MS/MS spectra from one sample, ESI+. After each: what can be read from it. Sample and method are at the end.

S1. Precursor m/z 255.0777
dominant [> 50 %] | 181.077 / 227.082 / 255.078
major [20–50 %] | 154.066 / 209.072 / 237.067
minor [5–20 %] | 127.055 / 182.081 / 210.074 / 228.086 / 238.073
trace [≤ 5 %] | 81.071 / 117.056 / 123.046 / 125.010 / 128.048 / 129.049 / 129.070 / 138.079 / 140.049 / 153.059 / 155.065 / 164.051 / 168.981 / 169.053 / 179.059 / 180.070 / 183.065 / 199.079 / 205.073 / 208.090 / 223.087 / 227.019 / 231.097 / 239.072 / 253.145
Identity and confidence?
The ion is C14H11N2O3+. Estimated probability 1.00. Elutes at 196 s.
Annotated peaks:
127.055: C10H7+ (C4H4N2O3 lost)
154.066: C11H8N+ (C3H3NO3 lost)
181.077: C12H9N2+ (C2H2O3 lost)
209.072: C13H9N2O+ (CH2O2 lost)
227.082: C13H11N2O2+ (CO lost)
237.067: C14H9N2O2+ (H2O lost)
255.078: C14H11N2O3+ (precursor)

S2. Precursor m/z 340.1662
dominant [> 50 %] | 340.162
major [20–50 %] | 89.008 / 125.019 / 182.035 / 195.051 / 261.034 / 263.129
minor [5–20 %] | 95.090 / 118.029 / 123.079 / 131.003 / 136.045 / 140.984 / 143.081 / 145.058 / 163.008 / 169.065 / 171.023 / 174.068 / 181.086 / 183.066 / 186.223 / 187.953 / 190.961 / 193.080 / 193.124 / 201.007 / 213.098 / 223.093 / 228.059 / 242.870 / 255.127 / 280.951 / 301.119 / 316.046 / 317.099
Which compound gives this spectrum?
Unknown. Elutes at 267 s.

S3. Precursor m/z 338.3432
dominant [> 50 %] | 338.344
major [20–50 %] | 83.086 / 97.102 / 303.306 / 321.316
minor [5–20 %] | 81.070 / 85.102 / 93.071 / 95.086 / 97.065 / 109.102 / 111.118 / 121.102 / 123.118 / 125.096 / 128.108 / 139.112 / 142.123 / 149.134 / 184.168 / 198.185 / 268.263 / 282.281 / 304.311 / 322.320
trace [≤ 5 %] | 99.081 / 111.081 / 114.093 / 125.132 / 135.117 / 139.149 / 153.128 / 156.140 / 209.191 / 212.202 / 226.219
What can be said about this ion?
C22H43NO, seen as [M+H]+: FA 22:1 amide. Double-bond position and branching are not determined. Class: fatty acid amide. Elutes at 479 s.
Annotated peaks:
81.070: C6H9+
83.086: C6H11+
85.102: C6H13+
93.071: C7H9+
95.086: C7H11+
97.065: C6H9O+
97.102: C7H13+
109.102: C8H13+
111.081: C7H11O+
114.093: C6H12NO+
121.102: C9H13+
123.118: C9H15+
125.096: C8H13O+
125.132: C9H17+
128.108: C7H14NO+
135.117: C10H15+
139.112: C9H15O+ (C13H29N lost)
139.149: C10H19+ (C12H25NO lost)
142.123: C8H16NO+ (C14H28 lost)
153.128: C10H17O+ (C12H27N lost)
198.185: C12H24NO+ (C10H20 lost)
212.202: C13H26NO+ (C9H18 lost)
268.263: C17H34NO+ (C5H10 lost)
282.281: C18H36NO+ (C4H8 lost)
303.306: C22H39+ (H2O + NH3 lost)
321.316: C22H41O+ (NH3 lost)
338.344: C22H44NO+ (precursor)

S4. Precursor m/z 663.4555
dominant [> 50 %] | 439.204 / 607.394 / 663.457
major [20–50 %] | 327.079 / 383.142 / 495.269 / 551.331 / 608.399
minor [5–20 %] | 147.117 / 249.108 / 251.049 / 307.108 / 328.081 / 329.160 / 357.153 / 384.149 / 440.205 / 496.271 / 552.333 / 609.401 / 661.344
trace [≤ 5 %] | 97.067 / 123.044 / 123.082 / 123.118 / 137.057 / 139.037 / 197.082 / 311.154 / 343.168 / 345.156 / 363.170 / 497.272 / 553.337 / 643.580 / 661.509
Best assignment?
Formula C42H63O4P, ion [M+H]+. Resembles Tris(2,4-di-tert-butylphenyl)phosphate (CC(C)(C)c1ccc(OP(=O)(Oc2ccc(C(C)(C)C)cc2C(C)(C)C)Oc2ccc(C(C)(C)C)cc2C(C)(C)C)c(C(C)(C)C)c1) but not peak for peak; possibly an isomer. Belongs to Organic phosphoric acids and derivatives. Elutes at 511 s.
Annotated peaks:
383.142: C22H24O4P+
439.204: C26H32O4P+
495.269: C30H40O4P+ (C12H24 lost)
551.331: C34H48O4P+ (C8H16 lost)
607.394: C38H56O4P+ (C4H8 lost)
663.457: C42H64O4P+ (precursor)

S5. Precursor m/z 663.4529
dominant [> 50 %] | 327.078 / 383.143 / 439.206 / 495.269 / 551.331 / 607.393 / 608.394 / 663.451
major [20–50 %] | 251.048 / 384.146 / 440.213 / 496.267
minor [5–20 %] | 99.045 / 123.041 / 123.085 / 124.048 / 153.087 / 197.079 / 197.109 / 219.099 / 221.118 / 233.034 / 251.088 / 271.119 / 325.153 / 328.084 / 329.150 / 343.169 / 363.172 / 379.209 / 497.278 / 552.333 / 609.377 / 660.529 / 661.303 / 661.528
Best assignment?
[M+H]+ of C42H63O4P. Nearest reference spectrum Tris(2,4-di-tert-butylphenyl)phosphate, CC(C)(C)c1ccc(OP(=O)(Oc2ccc(C(C)(C)C)cc2C(C)(C)C)Oc2ccc(C(C)(C)C)cc2C(C)(C)C)c(C(C)(C)C)c1; the fit is partial, so an isomer is as likely. (Organic acids and derivatives > Organic phosphoric acids and derivatives). Elutes at 511 s.
Annotated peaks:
327.078: C18H16O4P+
383.143: C22H24O4P+
439.206: C26H32O4P+
440.213: C26H33O4P+•
495.269: C30H40O4P+ (C12H24 lost)
551.331: C34H48O4P+ (C8H16 lost)
607.393: C38H56O4P+ (C4H8 lost)
663.451: C42H64O4P+ (precursor)

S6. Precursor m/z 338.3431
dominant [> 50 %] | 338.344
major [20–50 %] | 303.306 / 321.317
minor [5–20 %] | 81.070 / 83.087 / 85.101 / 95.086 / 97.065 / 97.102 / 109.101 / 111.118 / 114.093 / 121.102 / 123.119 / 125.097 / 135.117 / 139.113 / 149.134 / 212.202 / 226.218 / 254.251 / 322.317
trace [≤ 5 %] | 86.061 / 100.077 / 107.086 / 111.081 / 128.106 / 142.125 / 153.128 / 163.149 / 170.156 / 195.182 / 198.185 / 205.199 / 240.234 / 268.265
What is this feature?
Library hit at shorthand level: FA 22:1 amide | C22H43NO | [M+H]+. Class: fatty acid amide. Elutes at 478 s.
Annotated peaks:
81.070: C6H9+
83.087: C6H11+
85.101: C6H13+
86.061: C4H8NO+
95.086: C7H11+
97.065: C6H9O+
97.102: C7H13+
107.086: C8H11+
109.101: C8H13+
111.081: C7H11O+
111.118: C8H15+
121.102: C9H13+
125.097: C8H13O+
128.106: C7H14NO+
135.117: C10H15+
139.113: C9H15O+ (C13H29N lost)
149.134: C11H17+ (C11H27NO lost)
153.128: C10H17O+ (C12H27N lost)
163.149: C12H19+ (C10H25NO lost)
198.185: C12H24NO+ (C10H20 lost)
212.202: C13H26NO+ (C9H18 lost)
226.218: C14H28NO+ (C8H16 lost)
268.265: C17H34NO+ (C5H10 lost)
303.306: C22H39+ (H2O + NH3 lost)
321.317: C22H41O+ (NH3 lost)
338.344: C22H44NO+ (precursor)

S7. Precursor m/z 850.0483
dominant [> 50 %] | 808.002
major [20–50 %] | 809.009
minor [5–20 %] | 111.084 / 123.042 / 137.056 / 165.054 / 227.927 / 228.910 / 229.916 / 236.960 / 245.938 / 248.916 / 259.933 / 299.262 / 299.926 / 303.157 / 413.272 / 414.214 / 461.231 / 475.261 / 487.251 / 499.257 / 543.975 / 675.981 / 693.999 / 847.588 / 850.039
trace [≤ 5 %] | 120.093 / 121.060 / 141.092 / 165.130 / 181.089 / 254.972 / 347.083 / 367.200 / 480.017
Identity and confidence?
Unassigned. Elutes at 480 s.

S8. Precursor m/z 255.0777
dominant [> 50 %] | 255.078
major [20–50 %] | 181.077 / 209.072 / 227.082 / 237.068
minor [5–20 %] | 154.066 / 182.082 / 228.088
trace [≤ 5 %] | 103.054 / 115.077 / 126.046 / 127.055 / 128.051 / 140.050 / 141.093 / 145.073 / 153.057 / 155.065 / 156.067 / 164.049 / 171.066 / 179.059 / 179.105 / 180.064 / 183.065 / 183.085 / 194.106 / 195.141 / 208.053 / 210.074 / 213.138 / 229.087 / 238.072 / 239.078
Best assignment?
The ion is C14H11N2O3+. Estimated probability 1.00. Elutes at 196 s.
Annotated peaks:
128.051: C9H6N+ (C5H5NO3 lost)
154.066: C11H8N+ (C3H3NO3 lost)
181.077: C12H9N2+ (C2H2O3 lost)
209.072: C13H9N2O+ (CH2O2 lost)
227.082: C13H11N2O2+ (CO lost)
237.068: C14H9N2O2+ (H2O lost)
255.078: C14H11N2O3+ (precursor)

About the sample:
Organism or sample type: Eggerthella lenta
Acquired on: maXis
Preparation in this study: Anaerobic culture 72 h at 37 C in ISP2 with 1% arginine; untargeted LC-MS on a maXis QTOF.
Medium: ISP2 with 1% arginine
Setting: anaerobic, 37 C
Time: 72 h
Method: maXis
Strain: 1356FAA
Data set: UCSF E lenta cultures of 30 isolates
